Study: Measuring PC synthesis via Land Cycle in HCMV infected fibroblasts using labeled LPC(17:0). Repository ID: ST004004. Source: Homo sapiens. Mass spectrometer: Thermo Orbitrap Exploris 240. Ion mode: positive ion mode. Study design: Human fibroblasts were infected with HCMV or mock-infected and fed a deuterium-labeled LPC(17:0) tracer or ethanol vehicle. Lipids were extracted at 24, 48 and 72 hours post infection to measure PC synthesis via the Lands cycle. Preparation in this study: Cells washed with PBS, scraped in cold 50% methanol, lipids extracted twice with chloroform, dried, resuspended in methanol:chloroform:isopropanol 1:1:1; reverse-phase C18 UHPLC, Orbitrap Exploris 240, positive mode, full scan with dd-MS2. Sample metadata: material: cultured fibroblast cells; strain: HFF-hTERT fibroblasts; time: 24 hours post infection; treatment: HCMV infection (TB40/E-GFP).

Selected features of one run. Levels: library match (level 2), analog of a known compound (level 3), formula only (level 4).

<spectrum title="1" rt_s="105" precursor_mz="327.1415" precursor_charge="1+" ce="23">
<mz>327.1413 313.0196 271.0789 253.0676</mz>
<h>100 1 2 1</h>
<annotation>"C14H24NaO7+ precursor" "" "C10H16NaO7+" "C10H14NaO6+"</annotation>
</spectrum>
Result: Composition C14H24NaO7+; not identified further. Estimated probability 0.92.
Candidates for C14H24O7 [M+Na]+, with the chance of each: 5-butoxy-3-butoxycarbonyl-3-hydroxy-5-oxopentanoic acid, CCCCOC(=O)CC(O)(CC(=O)O)C(=O)OCCCC 0.32; 1,3-Dibutyl citrate, CCCCOC(=O)CC(O)(CC(=O)OCCCC)C(=O)O 0.03; other 0.65

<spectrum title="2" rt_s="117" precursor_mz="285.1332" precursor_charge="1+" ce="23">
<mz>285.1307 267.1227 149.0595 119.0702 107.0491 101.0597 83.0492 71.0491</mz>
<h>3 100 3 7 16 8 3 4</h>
<annotation>"C14H21O6+ precursor" "C14H19O5+" "" "C5H11O3+" "C7H7O+" "C5H9O2+" "" ""</annotation>
</spectrum>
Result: Likely formula C14H20O6 ([M+H]+, ion C14H21O6+). Class: Fatty Acyls. Estimated probability 0.99.
Candidates for C14H20O6 [M+H]+, with the chance of each: O=C(CCc1ccc(O)cc1)OCC(CO)(CO)CO (in silico) 0.21; other 0.79

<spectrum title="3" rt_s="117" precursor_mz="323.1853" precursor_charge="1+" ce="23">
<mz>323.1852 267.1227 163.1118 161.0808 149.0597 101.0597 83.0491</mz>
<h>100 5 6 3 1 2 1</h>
<annotation>"C18H27O5+ precursor" "C14H19O5+" "C11H15O+" "C7H13O4+" "C9H9O2+" "C5H9O2+" "C5H7O+"</annotation>
</spectrum>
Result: Best ion formula, uncertain: C18H27O5+. Estimated probability 0.81.

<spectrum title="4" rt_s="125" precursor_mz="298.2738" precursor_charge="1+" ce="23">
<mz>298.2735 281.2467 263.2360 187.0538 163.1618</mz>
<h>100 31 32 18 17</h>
<annotation>"C18H36NO2+ precursor" "C18H33O2+" "C18H31O+" "" ""</annotation>
</spectrum>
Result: Composition C18H36NO2+; not identified further. Estimated probability 1.00.

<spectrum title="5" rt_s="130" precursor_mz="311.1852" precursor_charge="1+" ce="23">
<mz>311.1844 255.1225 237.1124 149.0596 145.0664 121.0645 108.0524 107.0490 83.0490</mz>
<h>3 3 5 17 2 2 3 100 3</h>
<annotation>"C17H27O5+ precursor" "" "C13H17O4+" "C9H9O2+" "" "" "" "C7H7O+" ""</annotation>
</spectrum>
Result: Best ion formula, uncertain: C17H27O5+. Another ion of the same compound would help confirm this. Estimated probability 0.70.

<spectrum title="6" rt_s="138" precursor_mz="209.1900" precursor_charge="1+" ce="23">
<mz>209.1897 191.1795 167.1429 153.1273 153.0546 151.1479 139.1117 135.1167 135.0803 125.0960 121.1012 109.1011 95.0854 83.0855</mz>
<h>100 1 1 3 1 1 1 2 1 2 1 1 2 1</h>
<annotation>"C14H25O+ precursor" "C14H23+" "C11H19O+" "C10H17O+" "" "C11H19+" "C9H15O+" "C10H15+" "" "C8H13O+" "C9H13+" "C8H13+" "C7H11+" "C6H11+"</annotation>
</spectrum>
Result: Composition C14H25O+; not identified further. Estimated probability 1.00.

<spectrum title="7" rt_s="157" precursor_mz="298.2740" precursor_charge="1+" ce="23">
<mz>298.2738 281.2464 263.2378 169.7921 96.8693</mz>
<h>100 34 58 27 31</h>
<annotation>"C18H36NO2+ precursor" "C18H33O2+" "C18H31O+" "" ""</annotation>
</spectrum>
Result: Composition C18H36NO2+; not identified further. Estimated probability 1.00.

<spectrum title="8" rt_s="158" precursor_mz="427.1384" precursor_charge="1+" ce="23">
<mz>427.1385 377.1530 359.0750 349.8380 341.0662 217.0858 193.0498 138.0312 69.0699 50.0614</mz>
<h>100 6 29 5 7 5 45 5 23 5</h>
<annotation>"C23H23O8+ precursor" "" "C18H15O8+" "" "C18H13O7+" "C13H13O3+" "C10H9O4+" "C7H6O3+•" "C5H9+" ""</annotation>
</spectrum>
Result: Best ion formula, uncertain: C23H23O8+. Estimated probability 0.83.

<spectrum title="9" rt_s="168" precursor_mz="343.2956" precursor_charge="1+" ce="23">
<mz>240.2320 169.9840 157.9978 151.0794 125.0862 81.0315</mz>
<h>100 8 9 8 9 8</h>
<annotation>"C15H30NO+" "" "" "" "" ""</annotation>
</spectrum>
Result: Composition C19H39N2O3+; not identified further. Class: Carboxylic acids and derivatives. Estimated probability 0.99.

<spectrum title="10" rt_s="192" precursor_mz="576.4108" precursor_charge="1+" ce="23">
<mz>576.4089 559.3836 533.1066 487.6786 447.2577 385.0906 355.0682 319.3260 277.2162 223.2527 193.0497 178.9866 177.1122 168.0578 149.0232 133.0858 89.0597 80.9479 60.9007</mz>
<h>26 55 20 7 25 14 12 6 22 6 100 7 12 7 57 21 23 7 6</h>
<annotation>"C30H58NO9+ precursor" "C30H55O9+" "" "" "C22H39O9+" "" "" "" "C18H29O2+" "" "C10H9O4+" "" "C8H17O4+" "" "C8H5O3+" "C6H13O3+" "C4H9O2+" "" ""</annotation>
</spectrum>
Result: Likely formula C30H54O9 ([M+NH4]+, ion C30H58NO9+). Class: Benzene and substituted derivatives. Estimated probability 0.97.
Candidates for C30H54O9 [M+NH4]+, with the chance of each: Anapoe-X-114, CC(C)(C)CC(C)(C)c1ccc(OCCOCCOCCOCCOCCOCCOCCOCCO)cc1 0.48; CCCCCCCCc1ccc(OCCOCCOCCOCCOCCOCCOCCOCCO)cc1 0.04; other 0.48

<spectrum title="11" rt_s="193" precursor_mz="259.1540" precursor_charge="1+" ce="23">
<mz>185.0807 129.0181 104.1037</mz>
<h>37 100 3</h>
<annotation>"C9H13O4+" "C5H5O4+" ""</annotation>
</spectrum>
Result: Likely formula C13H22O5 ([M+H]+, ion C13H23O5+). Estimated probability 0.92.
Candidates for C13H22O5 [M+H]+, with the chance of each: dibutyl 3-oxopentanedioate, CCCCOC(=O)CC(=O)CC(=O)OCCCC 0.08; dibutyl 2-acetylpropanedioate, CCCCOC(=O)C(C(C)=O)C(=O)OCCCC 0.04; other 0.88

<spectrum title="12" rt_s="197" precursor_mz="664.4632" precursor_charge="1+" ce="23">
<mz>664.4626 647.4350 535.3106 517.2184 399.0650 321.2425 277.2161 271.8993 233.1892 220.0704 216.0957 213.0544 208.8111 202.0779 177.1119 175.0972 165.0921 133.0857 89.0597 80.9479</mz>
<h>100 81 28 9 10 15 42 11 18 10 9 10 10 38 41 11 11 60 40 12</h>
<annotation>"C34H66NO11+ precursor" "C34H63O11+" "C26H47O11+" "" "" "C20H33O3+" "C18H29O2+" "" "C16H25O+" "" "" "C13H9O3+" "" "" "C8H17O4+" "C8H15O4+" "" "C6H13O3+" "C4H9O2+" ""</annotation>
</spectrum>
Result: Likely formula C34H62O11 ([M+NH4]+, ion C34H66NO11+). Class: Benzene and substituted derivatives. Estimated probability 0.92.
Candidates for C34H62O11 [M+NH4]+, with the chance of each: Oxtoxynol-10, CC(C)(C)CC(C)(C)c1ccc(OCCOCCOCCOCCOCCOCCOCCOCCOCCOCCO)cc1 0.50; CCCCCC(C)(C)c1ccc(OCCOCCOCCOCCOCCOCCOCCOCCOCCOCCO)cc1 0.04; other 0.46

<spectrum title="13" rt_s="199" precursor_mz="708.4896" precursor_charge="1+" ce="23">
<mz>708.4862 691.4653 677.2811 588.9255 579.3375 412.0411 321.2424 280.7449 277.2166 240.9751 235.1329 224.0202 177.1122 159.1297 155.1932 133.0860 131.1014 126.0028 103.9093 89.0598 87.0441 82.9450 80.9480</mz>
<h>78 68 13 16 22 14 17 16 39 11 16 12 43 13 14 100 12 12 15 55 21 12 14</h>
<annotation>"C36H70NO12+ precursor" "" "" "" "C28H51O12+" "" "C20H33O3+" "" "C18H29O2+" "" "C14H19O3+" "" "C8H17O4+" "" "" "C6H13O3+" "" "" "" "C4H9O2+" "C4H7O2+" "" ""</annotation>
</spectrum>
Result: Likely formula C36H66O12 ([M+NH4]+, ion C36H70NO12+). Estimated probability 0.92.
Candidates for C36H66O12 [M+NH4]+, with the chance of each: CCCCCCCCc1ccc(OCCOCCOCCOCCOCCOCCOCCOCCOCCOCCOCCO)cc1 0.42; Octoxynol-11, CC(C)(C)CC(C)(C)c1ccc(OCCOCCOCCOCCOCCOCCOCCOCCOCCOCCOCCO)cc1 0.36; other 0.22

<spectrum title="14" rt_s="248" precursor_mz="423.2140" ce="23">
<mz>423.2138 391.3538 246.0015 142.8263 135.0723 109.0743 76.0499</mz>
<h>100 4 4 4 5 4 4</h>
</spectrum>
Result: No annotation.

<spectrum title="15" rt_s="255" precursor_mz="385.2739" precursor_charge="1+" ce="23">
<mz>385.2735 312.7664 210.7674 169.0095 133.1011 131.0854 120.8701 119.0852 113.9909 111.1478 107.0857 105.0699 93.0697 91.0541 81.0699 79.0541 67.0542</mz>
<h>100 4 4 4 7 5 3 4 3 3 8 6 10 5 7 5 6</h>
<annotation>"C25H37O3+ precursor" "" "" "" "C10H13+" "C10H11+" "" "C9H11+" "" "" "C8H11+" "C8H9+" "C7H9+" "C7H7+" "C6H9+" "C6H7+" "C5H7+"</annotation>
</spectrum>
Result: Best ion formula, uncertain: C25H37O3+. Estimated probability 0.81.

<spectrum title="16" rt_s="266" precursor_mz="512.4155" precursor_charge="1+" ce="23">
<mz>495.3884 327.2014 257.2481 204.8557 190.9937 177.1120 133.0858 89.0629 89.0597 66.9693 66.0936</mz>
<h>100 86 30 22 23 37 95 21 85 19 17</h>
<annotation>"C26H55O8+" "C14H31O8+" "C16H33O2+" "" "" "C8H17O4+" "C6H13O3+" "" "C4H9O2+" "" ""</annotation>
</spectrum>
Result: Likely formula C26H54O8 ([M+NH4]+, ion C26H58NO8+). Class: Organooxygen compounds. Estimated probability 0.92.
Candidates for C26H54O8 [M+NH4]+, with the chance of each: Dodecylheptaglycol, CCCCCCCCCCCCOCCOCCOCCOCCOCCOCCOCCO 0.18; CCCCCCCCCCC(C)OCCOCCOCCOCCOCCOCCOCCO (in silico) 0.07; CCCCCCCC(CCCC)OCCOCCOCCOCCOCCOCCOCCO 0.06; other 0.69

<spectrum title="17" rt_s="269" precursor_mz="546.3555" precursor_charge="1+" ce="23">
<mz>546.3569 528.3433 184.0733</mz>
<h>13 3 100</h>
<annotation>"C28H53NO7P+ precursor" "" "C5H15NO4P+"</annotation>
</spectrum>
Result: Composition C28H53NO7P+; not identified further. Class: Glycerophospholipids. Estimated probability 0.99.

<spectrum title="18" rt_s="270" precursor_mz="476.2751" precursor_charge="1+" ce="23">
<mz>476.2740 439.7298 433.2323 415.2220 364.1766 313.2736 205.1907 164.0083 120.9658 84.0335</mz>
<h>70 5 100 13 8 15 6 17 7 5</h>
<annotation>"C21H44NNaO7P+ precursor" "" "C19H39NaO7P+" "C19H37NaO6P+" "" "C19H37O3+" "" "C2H8NNaO4P+" "" ""</annotation>
</spectrum>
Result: Lipid LPE 16:0 (C21H44NO7P, [M+Na]+), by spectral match. Branching and the place of the chain on the backbone are not determined. Compound class: lysophosphatidylethanolamine.
